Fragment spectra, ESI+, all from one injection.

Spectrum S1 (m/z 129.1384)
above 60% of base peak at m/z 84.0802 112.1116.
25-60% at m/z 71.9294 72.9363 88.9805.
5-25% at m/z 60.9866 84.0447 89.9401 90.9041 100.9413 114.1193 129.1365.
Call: Composition C7H17N2+; not identified further. Likely class: Organonitrogen compounds. Possibly formed in the source. Confidence 1.00. Retention 0.8 min.
Peaks:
  84.0802 C5H10N+ (C2H7N lost)
  112.1116 C7H14N+ (NH3 lost)

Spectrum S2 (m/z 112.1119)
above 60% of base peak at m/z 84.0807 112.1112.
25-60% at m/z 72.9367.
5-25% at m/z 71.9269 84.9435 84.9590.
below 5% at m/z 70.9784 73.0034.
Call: Composition C7H14N+; not identified further. Possibly formed in the source. Confidence 1.00. Retention 0.8 min.
Peaks:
  84.0807 C5H10N+ (C2H4 lost)
  112.1112 C7H14N+ (precursor)

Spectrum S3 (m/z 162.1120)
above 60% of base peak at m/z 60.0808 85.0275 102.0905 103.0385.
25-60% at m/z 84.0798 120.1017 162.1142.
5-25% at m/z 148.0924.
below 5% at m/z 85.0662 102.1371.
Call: Composition C7H16NO3+; not identified further. Confidence 1.00. Retention 1.2 min.
Peaks:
  60.0808 C3H10N+
  84.0798 C5H10N+ (C2H6O3 lost)
  85.0275 C4H5O2+ (C3H11NO lost)
  102.0905 C5H12NO+ (C2H4O2 lost)
  103.0385 C4H7O3+ (C3H9N lost)
  120.1017 C5H14NO2+ (C2H2O lost)

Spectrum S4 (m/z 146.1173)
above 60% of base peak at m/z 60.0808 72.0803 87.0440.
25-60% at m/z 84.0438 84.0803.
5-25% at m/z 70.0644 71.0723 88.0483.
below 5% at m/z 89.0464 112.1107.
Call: Composition C7H16NO2+; not identified further. Confidence 1.00. Retention 1.2 min.
Peaks:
  60.0808 C3H10N+ (C4H6O2 lost)
  70.0644 C4H8N+ (C3H8O2 lost)
  72.0803 C4H10N+ (C3H6O2 lost)
  84.0438 C4H6NO+ (C3H10O lost)
  84.0803 C5H10N+ (C2H6O2 lost)
  87.0440 C4H7O2+ (C3H9N lost)

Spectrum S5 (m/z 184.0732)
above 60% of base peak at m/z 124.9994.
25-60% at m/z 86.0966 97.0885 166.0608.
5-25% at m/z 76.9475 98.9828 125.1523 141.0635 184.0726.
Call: Composition C5H15NO4P+; not identified further. Likely class: Organic phosphoric acids and derivatives. Confidence 1.00. Retention 1.3 min.
Peaks:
  86.0966 C5H12N+ (H3PO4 lost)
  124.9994 C2H6O4P+ (C3H9N lost)
  184.0726 C5H15NO4P+ (precursor)

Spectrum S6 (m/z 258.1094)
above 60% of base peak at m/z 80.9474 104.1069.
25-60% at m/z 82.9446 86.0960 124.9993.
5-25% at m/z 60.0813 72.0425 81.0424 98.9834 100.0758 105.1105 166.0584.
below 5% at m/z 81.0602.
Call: Composition C8H21NO6P+; not identified further. Likely class: Glycerophospholipids. Confidence 1.00. Retention 1.3 min.
Peaks:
  60.0813 C3H10N+
  86.0960 C5H12N+
  98.9834 H4O4P+
  100.0758 C5H10NO+
  104.1069 C5H14NO+
  124.9993 C2H6O4P+

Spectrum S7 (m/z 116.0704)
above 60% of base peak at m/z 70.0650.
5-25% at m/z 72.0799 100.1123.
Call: Likely formula C5H9NO2 ([M+H]+, ion C5H10NO2+). Likely class: Carboxylic acids and derivatives. Confidence 0.95. Retention 1.3 min.
Peaks:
  70.0650 C4H8N+ (CH2O2 lost)
  72.0799 C4H10N+ (CO2 lost)
Chance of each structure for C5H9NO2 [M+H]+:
  Proline, O=C(O)C1CCCN1: 34%
  something else: 66%

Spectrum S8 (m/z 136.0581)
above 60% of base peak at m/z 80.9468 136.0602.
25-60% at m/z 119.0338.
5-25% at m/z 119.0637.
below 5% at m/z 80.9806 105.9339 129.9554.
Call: No confident match or formula. Retention 1.4 min.

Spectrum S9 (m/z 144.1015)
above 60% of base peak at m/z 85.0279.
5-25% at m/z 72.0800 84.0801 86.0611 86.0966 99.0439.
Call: Composition C7H14NO2+; not identified further. Confidence 0.96. Retention 1.5 min.
Peaks:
  72.0800 C4H10N+ (C3H4O2 lost)
  84.0801 C5H10N+ (C2H4O2 lost)
  85.0279 C4H5O2+ (C3H9N lost)
  86.0966 C5H12N+ (C2H2O2 lost)
  99.0439 C5H7O2+ (C2H7N lost)

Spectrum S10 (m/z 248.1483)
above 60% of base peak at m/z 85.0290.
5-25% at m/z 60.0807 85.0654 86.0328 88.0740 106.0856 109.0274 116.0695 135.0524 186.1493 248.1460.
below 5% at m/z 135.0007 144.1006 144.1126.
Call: Level 3: CAR 4:0;O | C11H21NO5 | [M+H]+. Retention 1.6 min.
Peaks:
  60.0807 C3H10N+
  85.0290 C4H5O2+
  85.0654 C5H9O+
  106.0856 C4H12NO2+
  109.0274 C6H5O2+
  116.0695 C5H10NO2+
  186.1493 C10H20NO2+ (CH2O3 lost)
  248.1460 C11H22NO5+ (precursor)

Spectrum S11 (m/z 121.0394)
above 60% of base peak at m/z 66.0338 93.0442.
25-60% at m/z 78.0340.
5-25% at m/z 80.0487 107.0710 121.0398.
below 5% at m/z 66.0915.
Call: Composition C6H5N2O+; not identified further. Confidence 1.00. Retention 1.7 min.
Peaks:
  66.0338 C4H4N+ (C2HNO lost)
  78.0340 C5H4N+ (HNCO lost)
  93.0442 C5H5N2+ (CO lost)
  121.0398 C6H5N2O+ (precursor)

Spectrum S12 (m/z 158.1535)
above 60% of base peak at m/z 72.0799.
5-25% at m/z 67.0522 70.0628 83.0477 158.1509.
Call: Likely formula C9H19NO ([M+H]+, ion C9H20NO+). Confidence 0.92. Retention 1.7 min.
Peaks:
  72.0799 C4H10N+ (C5H10O lost)
Chance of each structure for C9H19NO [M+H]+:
  4,4-dimethyl-2-(2-methylpropyl)-1,3-oxazolidine, CC(C)CC1NC(C)(C)CO1: 10%
  something else: 90%

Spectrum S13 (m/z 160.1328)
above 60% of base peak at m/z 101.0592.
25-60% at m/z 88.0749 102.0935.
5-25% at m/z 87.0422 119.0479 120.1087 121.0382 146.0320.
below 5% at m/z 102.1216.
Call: Composition C8H18NO2+; not identified further. Confidence 0.99. Retention 1.8 min.
Peaks:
  88.0749 C4H10NO+ (C4H8O lost)
  101.0592 C5H9O2+ (C3H9N lost)

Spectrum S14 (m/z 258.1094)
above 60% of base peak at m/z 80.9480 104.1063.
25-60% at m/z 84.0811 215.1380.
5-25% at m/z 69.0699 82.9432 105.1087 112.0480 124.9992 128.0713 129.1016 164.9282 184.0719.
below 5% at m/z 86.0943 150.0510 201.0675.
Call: Composition C8H21NO6P+; not identified further. Confidence 1.00. Retention 1.8 min.
Peaks:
  69.0699 C5H9+
  84.0811 C5H10N+
  104.1063 C5H14NO+
  124.9992 C2H6O4P+
  128.0713 C6H10NO2+

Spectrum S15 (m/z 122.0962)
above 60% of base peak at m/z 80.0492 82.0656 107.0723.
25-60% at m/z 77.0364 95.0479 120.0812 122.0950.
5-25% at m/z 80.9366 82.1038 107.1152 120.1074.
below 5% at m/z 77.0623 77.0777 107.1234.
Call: Likely formula C8H11N ([M+H]+, ion C8H12N+). Confidence 0.95. Retention 1.9 min.
Peaks:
  80.0492 C5H6N+ (C3H6 lost)
  82.0656 C5H8N+ (C3H4 lost)
  107.0723 C7H9N+•
  122.0950 C8H12N+ (precursor)
Chance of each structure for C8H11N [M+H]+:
  2,4,6-Trimethylpyridine, Cc1cc(C)nc(C)c1: 22%
  4-propan-2-ylpyridine, CC(C)c1ccncc1: 4%
  something else: 74%

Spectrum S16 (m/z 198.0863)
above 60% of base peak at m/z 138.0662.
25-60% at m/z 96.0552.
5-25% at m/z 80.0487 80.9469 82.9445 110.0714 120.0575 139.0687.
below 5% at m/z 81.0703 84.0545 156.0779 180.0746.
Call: Likely formula C8H11N3O3 ([M+H]+, ion C8H12N3O3+). Confidence 0.96. Retention 2.0 min.
Peaks:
  80.0487 C5H6N+
  96.0552 C4H6N3+
  110.0714 C5H8N3+ (C3H4O3 lost)
  138.0662 C6H8N3O+ (C2H4O2 lost)
Chance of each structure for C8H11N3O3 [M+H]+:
  3-(2-acetamido-1H-imidazol-5-yl)propanoic acid, CC(=O)Nc1ncc(CCC(=O)O)[nH]1: 18%
  CC(=O)Nc1nc[nH]c1CCC(=O)O (in silico): 3%
  something else: 79%

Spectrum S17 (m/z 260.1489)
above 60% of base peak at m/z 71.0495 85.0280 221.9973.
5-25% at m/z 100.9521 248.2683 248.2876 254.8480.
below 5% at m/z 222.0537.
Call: Composition C12H22NO5+; not identified further. Likely class: Fatty Acyls. Confidence 0.99. Retention 2.3 min.
Peaks:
  71.0495 C4H7O+
  85.0280 C4H5O2+

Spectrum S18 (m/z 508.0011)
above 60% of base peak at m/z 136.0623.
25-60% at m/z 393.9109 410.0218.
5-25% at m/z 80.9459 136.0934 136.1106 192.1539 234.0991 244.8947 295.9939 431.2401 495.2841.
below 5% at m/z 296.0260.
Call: Composition C10H17N5O13P3+; not identified further. Confidence 0.94. Retention 2.5 min.
Peaks:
  393.9109 C6H7NO13P3+

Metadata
Organism or sample type: Homo sapiens
Instrument: 6540 Q-TOF LC/MS
Preparation in this study: Intracellular metabolites extracted with cold acetonitrile/water and methanol:ACN:water; HSS T3 C18 reversed-phase UPLC, Agilent 6540 Q-TOF, positive mode, data-dependent MS/MS.
Treatment: IL-12/IL-18 cytokines
Time: 16 h
Material: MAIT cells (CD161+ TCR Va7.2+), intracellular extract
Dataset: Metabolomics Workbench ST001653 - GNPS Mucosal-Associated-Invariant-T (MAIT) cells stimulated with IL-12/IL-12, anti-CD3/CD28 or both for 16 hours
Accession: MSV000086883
